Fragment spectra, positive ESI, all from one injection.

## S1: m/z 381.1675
S [> 33 %]	164.0708 [C9H10NO2+] / 201.0916 [C13H13O2+] / 215.1074 [C14H15O2+] / 303.1265 [C17H19O5+ loss of CH6N2O2] / 335.1145 [C17H19O7+ loss of CH6N2] / 349.1411 [C17H21N2O6+ loss of CH4O] / 363.1518 / 364.1411 [C18H22NO7+ loss of NH3] / 381.1646 [C18H25N2O7+ (precursor)]
M [8–33 %]	109.0653 [C7H9O+] / 173.0961 [C12H13O+] / 180.1022 [C10H14NO2+] / 229.1227 [C15H17O2+] / 231.1014 [C14H15O3+] / 257.1185 [C16H17O3+] / 317.1047 [C17H17O6+ loss of CH8N2O] / 317.1424 / 331.1273 [C17H19N2O5+ loss of CH6O2] / 336.1470 [C17H22NO6+ loss of CH3NO] / 345.1360 / 350.1235 [C17H20NO7+ loss of CH5N] / 363.1064
Result: The ion is C18H25N2O7+. Another ion of the same compound would help confirm this. Estimated probability 0.92. RT 4.7 min.

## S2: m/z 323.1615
S [> 33 %]	120.0815 [C8H10N+] / 180.1025 [C10H14NO2+]
M [8–33 %]	84.0454 [C4H6NO+] / 323.1610 [C16H23N2O5+ (precursor)]
W [≤ 8 %]	116.0715 / 121.0656 [C8H9O+] / 121.0848 / 131.0497 / 144.0661 [C6H10NO3+] / 163.0759 [C10H11O2+] / 181.1060 / 186.0918 [C12H12NO+] / 246.1134 [C14H16NO3+ loss of C2H7NO2] / 277.1090 / 291.1351 / 305.1074 / 305.1472 / 306.0993 / 306.1349 [C16H20NO5+ loss of NH3]
Result: C16H23N2O5+; most likely C16H22N2O5 as [M+H]+. No structure assigned. Estimated probability 0.98. RT 4.6 min.
Ranked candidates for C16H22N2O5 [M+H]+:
COC(=O)C(N)CCC(=O)NC(Cc1ccccc1)C(=O)OC (in silico): 19%
other: 81%

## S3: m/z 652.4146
S [> 33 %]	89.0607 [C4H9O2+] / 133.0865
M [8–33 %]	87.0451 [C4H7O2+] / 177.1127 [C8H17O4+]
W [≤ 8 %]	70.0661 / 73.0659 [C4H9O+] / 107.0711 / 131.0709 [C6H11O3+] / 134.0897 / 175.0967 [C8H15O4+] / 221.1396 [C10H21O5+] / 635.3868 [C28H59O15+ loss of NH3]
Result: Formula C28H58O15, ion [M+NH4]+. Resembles HO-PEG14-OH (C(COCCOCCOCCOCCOCCOCCOCCO)OCCOCCOCCOCCOCCOCCO) but not peak for peak; possibly an isomer. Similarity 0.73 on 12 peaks. RT 4.7 min.

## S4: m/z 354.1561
S [> 33 %]	109.0654 [C7H9O+] / 159.0813 [C11H11O+] / 161.0967 [C11H13O+] / 173.0959 [C12H13O+] / 175.0760 [C11H11O2+] / 189.0910 [C12H13O2+] / 201.0918 [C13H13O2+] / 203.1073 [C13H15O2+] / 205.0865 [C12H13O3+] / 231.1025 [C14H15O3+] / 245.1184 [C15H17O3+] / 276.1250 [C15H18NO4+ loss of C2H6O3] / 291.1251 [C16H19O5+ loss of CH5NO2] / 294.1343 [C15H20NO5+ loss of C2H4O2] / 294.1710 / 304.1170 [C16H18NO5+ loss of CH6O2] / 319.1185 [C17H19O6+ loss of H2O + NH3] / 322.1311 [C16H20NO6+ loss of CH4O] / 336.1095 / 336.1457 [C17H22NO6+ loss of H2O] / 337.1339 / 354.1574 [C17H24NO7+ (precursor)]
Result: The ion is C17H24NO7+. Estimated probability 0.99. RT 4.7 min.

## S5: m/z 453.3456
S [> 33 %]	114.0921 [C6H12NO+] / 435.3345 [C24H43N4O3+ loss of H2O] / 453.3451 [C24H45N4O4+ (precursor)]
M [8–33 %]	96.0817 [C6H10N+] / 209.1655 [C12H21N2O+] / 226.1918 [C12H24N3O+] / 228.1599 [C12H22NO3+] / 322.2498 [C18H32N3O2+] / 436.3376
W [≤ 8 %]	69.0710 / 100.1131 / 109.0659 / 113.1081 [C6H13N2+] / 210.1498 / 210.1696 / 227.1762 [C12H23N2O2+] / 321.2676 / 323.2527 / 339.2770 / 340.2601 [C18H34N3O3+] / 361.1361 / 435.1736
Result: The ion is C24H45N4O4+. Estimated probability 0.99. RT 4.6 min.

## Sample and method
Listed for the study as a whole: Synechococcus, environmental samples
Instrument: Q Exactive
Method: Pos mode, MS2
Dataset: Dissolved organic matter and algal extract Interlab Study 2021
Tags: Marine water, Phytoplankton
